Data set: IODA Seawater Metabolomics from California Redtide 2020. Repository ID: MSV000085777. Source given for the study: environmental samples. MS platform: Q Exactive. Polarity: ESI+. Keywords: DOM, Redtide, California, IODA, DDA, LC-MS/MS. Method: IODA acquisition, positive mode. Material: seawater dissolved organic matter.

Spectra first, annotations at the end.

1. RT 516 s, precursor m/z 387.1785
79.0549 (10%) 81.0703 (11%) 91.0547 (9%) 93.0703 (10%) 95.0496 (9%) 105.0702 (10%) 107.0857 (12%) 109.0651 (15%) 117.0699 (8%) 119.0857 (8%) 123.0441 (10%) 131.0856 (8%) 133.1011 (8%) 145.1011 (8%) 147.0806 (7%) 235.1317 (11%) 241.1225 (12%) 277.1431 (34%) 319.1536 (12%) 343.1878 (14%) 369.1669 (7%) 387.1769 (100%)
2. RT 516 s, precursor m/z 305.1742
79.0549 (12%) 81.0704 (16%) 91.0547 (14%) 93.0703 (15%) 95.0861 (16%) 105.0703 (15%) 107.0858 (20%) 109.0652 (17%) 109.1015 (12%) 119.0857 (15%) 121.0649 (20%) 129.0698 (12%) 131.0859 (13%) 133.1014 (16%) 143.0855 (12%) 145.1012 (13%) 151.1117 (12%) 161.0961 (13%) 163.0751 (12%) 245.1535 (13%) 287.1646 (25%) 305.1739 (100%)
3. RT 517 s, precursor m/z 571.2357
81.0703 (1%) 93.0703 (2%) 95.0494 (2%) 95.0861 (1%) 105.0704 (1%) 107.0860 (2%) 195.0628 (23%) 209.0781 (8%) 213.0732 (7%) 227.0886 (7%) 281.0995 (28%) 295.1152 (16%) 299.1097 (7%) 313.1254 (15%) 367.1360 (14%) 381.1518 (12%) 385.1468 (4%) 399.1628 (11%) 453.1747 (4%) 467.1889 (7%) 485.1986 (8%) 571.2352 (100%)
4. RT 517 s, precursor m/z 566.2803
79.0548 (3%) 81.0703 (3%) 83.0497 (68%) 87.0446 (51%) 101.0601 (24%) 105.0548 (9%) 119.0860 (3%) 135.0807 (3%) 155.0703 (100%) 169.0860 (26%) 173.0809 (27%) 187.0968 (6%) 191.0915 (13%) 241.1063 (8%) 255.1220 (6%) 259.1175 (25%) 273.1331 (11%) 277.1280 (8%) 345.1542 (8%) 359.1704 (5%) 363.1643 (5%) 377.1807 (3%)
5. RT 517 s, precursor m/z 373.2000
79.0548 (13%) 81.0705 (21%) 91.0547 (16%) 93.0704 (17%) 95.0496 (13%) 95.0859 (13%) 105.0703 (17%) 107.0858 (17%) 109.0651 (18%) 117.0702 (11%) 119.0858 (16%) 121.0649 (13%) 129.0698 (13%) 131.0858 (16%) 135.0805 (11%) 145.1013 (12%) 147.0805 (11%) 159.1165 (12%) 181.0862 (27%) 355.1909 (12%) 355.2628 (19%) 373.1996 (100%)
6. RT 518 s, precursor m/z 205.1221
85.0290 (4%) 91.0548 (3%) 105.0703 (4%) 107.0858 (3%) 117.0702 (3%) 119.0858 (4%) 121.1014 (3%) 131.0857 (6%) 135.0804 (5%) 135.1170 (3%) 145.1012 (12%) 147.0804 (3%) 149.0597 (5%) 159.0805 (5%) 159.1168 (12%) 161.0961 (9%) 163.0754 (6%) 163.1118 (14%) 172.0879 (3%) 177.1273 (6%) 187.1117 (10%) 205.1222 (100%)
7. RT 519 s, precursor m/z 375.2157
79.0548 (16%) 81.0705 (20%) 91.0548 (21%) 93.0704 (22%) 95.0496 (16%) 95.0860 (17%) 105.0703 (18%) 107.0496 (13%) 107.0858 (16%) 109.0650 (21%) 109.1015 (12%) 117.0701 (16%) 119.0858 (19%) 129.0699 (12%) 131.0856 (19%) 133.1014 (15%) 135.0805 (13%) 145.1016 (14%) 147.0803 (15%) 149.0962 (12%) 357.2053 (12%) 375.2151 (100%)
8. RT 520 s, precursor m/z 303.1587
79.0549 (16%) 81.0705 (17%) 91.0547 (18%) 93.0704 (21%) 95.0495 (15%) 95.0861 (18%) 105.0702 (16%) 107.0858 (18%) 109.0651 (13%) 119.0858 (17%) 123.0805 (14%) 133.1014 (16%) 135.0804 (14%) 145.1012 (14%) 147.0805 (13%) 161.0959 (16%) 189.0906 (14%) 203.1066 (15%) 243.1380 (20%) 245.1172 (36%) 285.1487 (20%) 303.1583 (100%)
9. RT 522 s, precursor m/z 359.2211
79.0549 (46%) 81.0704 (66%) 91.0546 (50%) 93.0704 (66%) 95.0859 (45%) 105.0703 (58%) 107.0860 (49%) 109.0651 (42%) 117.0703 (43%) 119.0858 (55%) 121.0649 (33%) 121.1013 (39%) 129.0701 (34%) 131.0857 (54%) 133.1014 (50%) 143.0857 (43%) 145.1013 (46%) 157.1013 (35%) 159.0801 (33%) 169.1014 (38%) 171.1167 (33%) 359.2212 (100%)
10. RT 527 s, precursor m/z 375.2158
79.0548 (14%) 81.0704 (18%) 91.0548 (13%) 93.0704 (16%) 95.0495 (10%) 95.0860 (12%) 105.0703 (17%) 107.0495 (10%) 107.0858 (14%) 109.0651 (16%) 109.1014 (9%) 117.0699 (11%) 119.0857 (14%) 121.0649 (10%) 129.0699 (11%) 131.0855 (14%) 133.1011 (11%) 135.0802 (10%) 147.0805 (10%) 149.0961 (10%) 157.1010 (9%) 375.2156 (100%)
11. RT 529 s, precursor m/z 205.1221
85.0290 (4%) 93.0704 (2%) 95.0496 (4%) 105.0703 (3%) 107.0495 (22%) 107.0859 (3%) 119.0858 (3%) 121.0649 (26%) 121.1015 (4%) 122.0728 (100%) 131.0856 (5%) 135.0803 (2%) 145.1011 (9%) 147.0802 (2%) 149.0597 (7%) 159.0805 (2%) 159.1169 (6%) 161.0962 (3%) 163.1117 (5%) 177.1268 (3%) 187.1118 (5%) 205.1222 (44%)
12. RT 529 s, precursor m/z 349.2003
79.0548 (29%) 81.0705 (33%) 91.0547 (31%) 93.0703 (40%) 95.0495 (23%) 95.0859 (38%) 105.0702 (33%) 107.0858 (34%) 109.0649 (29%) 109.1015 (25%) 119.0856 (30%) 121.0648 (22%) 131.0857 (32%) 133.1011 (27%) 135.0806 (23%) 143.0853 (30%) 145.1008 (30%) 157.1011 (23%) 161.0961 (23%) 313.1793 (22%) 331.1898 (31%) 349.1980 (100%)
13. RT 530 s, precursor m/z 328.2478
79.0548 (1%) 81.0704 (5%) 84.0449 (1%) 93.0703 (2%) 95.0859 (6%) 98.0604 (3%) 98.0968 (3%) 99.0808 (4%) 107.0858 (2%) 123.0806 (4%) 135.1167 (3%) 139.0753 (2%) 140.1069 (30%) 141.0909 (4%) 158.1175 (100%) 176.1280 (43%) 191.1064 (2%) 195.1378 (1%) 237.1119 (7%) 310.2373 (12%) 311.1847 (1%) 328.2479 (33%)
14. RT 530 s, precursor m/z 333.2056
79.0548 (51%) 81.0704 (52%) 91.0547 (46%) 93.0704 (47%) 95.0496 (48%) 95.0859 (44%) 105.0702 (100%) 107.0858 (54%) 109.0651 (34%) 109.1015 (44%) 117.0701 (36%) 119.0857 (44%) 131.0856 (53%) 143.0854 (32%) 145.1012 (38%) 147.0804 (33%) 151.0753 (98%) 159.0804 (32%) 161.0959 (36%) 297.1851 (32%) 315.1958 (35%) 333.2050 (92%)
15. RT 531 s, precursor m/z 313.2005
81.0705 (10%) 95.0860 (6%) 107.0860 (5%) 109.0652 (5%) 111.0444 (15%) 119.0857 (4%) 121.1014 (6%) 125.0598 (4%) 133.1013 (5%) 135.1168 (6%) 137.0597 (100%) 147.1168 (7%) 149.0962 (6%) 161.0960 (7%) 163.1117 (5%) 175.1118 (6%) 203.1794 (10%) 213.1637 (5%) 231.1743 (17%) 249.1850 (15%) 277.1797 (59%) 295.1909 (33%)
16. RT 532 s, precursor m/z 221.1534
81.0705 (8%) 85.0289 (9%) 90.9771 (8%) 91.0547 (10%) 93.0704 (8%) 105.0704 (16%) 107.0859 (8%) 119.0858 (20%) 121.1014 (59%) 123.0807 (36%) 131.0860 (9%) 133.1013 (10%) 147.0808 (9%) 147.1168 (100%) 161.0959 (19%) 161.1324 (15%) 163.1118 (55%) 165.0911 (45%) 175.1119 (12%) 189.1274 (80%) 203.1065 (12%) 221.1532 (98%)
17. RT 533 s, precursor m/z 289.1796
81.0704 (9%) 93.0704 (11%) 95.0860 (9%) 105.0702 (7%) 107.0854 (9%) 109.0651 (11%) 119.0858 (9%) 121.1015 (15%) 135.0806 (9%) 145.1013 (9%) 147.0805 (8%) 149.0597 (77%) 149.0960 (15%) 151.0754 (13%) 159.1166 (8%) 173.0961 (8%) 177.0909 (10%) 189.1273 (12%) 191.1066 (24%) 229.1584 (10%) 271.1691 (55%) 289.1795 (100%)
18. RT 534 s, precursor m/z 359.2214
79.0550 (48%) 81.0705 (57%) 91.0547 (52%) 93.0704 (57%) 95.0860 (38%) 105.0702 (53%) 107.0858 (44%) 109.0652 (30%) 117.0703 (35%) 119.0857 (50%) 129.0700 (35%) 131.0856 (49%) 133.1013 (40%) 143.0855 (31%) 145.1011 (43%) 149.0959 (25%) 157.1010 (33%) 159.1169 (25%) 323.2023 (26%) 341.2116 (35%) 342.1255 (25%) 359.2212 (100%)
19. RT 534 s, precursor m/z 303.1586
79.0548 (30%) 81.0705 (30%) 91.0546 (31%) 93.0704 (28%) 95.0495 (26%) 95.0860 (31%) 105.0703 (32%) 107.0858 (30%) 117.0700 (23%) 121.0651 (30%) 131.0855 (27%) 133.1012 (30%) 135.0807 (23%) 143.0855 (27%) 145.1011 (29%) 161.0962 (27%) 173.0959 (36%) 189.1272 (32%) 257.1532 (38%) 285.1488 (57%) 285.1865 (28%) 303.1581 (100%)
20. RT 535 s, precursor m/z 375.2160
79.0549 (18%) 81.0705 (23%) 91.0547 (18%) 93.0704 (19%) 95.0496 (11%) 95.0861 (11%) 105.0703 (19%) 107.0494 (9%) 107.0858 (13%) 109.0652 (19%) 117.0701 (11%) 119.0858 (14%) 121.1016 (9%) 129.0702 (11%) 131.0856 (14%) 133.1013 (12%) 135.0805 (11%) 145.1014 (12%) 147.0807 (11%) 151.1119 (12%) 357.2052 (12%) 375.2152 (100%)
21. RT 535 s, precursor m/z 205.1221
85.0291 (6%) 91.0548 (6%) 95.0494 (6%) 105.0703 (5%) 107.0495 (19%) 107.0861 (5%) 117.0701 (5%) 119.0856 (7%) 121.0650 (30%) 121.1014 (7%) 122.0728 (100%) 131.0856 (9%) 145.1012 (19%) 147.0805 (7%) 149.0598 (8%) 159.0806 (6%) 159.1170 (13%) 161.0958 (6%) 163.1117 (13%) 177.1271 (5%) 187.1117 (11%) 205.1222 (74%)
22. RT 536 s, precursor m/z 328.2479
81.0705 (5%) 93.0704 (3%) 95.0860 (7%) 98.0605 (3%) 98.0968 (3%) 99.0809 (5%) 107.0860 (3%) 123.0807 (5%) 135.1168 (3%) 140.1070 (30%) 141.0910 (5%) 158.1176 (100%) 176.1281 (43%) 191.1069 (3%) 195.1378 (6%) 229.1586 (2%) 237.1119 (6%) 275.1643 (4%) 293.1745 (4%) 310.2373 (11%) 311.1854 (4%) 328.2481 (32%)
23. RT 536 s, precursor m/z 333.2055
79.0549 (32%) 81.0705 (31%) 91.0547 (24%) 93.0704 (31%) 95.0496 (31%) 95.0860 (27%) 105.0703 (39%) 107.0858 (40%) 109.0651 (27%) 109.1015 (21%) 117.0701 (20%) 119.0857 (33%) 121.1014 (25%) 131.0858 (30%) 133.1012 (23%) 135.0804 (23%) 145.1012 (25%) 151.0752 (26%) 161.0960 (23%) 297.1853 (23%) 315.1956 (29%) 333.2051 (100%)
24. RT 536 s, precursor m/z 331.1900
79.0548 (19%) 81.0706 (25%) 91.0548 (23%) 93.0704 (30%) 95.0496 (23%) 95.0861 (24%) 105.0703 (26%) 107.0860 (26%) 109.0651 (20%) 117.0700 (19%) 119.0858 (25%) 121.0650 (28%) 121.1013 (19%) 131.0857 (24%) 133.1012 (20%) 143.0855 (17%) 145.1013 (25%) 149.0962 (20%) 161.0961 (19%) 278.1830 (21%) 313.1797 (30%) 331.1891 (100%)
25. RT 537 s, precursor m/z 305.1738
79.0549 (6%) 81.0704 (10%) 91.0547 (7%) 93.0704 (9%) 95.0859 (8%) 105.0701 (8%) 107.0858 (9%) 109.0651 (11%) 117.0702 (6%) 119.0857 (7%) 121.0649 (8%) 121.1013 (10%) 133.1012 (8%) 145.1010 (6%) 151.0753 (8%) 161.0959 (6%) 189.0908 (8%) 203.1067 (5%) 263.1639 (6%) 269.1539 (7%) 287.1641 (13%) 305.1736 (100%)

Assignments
1 (387.1785): Likely formula C20H28O6 ([M+Na]+, ion C20H28NaO6+).
2 (305.1742): Ion formula C18H25O4+; adduct and structure open. Estimated probability 1.00.
3 (571.2357): Likely formula C25H40O13 ([M+Na]+, ion C25H40NaO13+). Estimated probability 0.99.
Possible structures for C25H40O13 [M+Na]+ (probability): 0.08 COC(=O)CC(C)OC(=O)CC(C)OC(=O)CC(C)OC(=O)CC(C)OC(=O)CC(C)OC(=O)CC(C)O (in silico); 0.05 CCC(O)C(=O)OC(CC)C(=O)OC(CC)C(=O)OC(CC)C(=O)OC(CC)C(=O)OC(CC)C(=O)OC; 0.87 none of these
4 (566.2803): Likely formula C25H40O13 ([M+NH4]+, ion C25H44NO13+). Estimated probability 0.99.
5 (373.2000): Ion formula C22H29O5+; adduct and structure open. Estimated probability 0.95.
6 (205.1221): Ion formula C13H17O2+; adduct and structure open.
7 (375.2157): Ion formula C22H31O5+; adduct and structure open. Estimated probability 1.00.
8 (303.1587): Ion formula C18H23O4+; adduct and structure open.
9 (359.2211): Likely formula C22H30O4 ([M+H]+, ion C22H31O4+).
Possible structures for C22H30O4 [M+H]+ (probability): 0.24 Canrenoic acid, CC12CCC(=O)C=C1C=CC1C2CCC2(C)C1CCC2(O)CCC(=O)O; 0.04 13-epi-13-J4-NeuroP, CCC1C(=O)C=CC1C=CC(O)CC=CCC=CCC=CCCC(=O)O; 0.72 none of these
10 (375.2158): Ion formula C22H31O5+; adduct and structure open.
11 (205.1221): Ion formula C13H17O2+; adduct and structure open.
12 (349.2003): No confident match or formula.
13 (328.2478): C18H33NO4, [M+H]+: CC(C)CC1NC(=O)CCCCCCCC(C)OC(=O)CC1O or an isomer (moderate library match).
14 (333.2056): Fragment formulas: 151.0753 C9H11O2+, 107.0858 C8H11+, 105.0702 C8H9+. Likely formula C20H28O4 ([M+H]+, ion C20H29O4+). Estimated probability 0.84.
Possible structures for C20H28O4 [M+H]+ (probability): 0.04 C=C1CCC2C(C)(CO)C(O)CCC2(C)C1C=CC1=CCOC1=O; 0.04 CC1CCC2(CO)C(C(=O)O)=CCCC2C1(C)CCc1ccoc1; 0.03 CC1CC(O)C2(C)C(C(=O)O)=CCCC2C1(C)CCc1ccoc1; 0.89 none of these
15 (313.2005): Peaks explained: 295.1909 C17H27O4+, 277.1797 C17H25O3+, 249.1850 C16H25O2+, 231.1743 C16H23O+, 137.0597 C8H9O2+, 111.0444 C6H7O2+. Ion formula C17H29O5+; adduct and structure open. Estimated probability 0.99.
16 (221.1534): Ion formula C14H21O2+; adduct and structure open. Estimated probability 1.00.
17 (289.1796): Ion formula C18H25O3+; adduct and structure open.
18 (359.2214): Main product ions: 93.0704 C7H9+, 81.0705 C6H9+. Ion formula C22H31O4+; adduct and structure open. Estimated probability 1.00.
19 (303.1586): Ion formula C18H23O4+; adduct and structure open. Estimated probability 0.98.
20 (375.2160): Ion formula C22H31O5+; adduct and structure open. Estimated probability 1.00.
21 (205.1221): Ion formula C13H17O2+; adduct and structure open.
22 (328.2479): Assigned ions: 310.2373 C18H32NO3+, 176.1281 C8H18NO3+, 158.1176 C8H16NO2+, 140.1070 C8H14NO+. C18H33NO4, [M+H]+: CC1CCCCCCCC(=O)NC(CC(C)C)C(O)CC(=O)O1 or an isomer (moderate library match).
23 (333.2055): Ion formula C20H29O4+; adduct and structure open. Estimated probability 1.00.
24 (331.1900): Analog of 4-Androsten-11beta-ol-3,17-dione (CC12CC(O)C3C(CCC4=CC(=O)CCC43C)C1CCC2=O); mass difference +27.9949, +CO. So [M+H]+ of C20H26O4. Treat the relationship as a lead only.
25 (305.1738): Ion formula C18H25O4+; adduct and structure open.
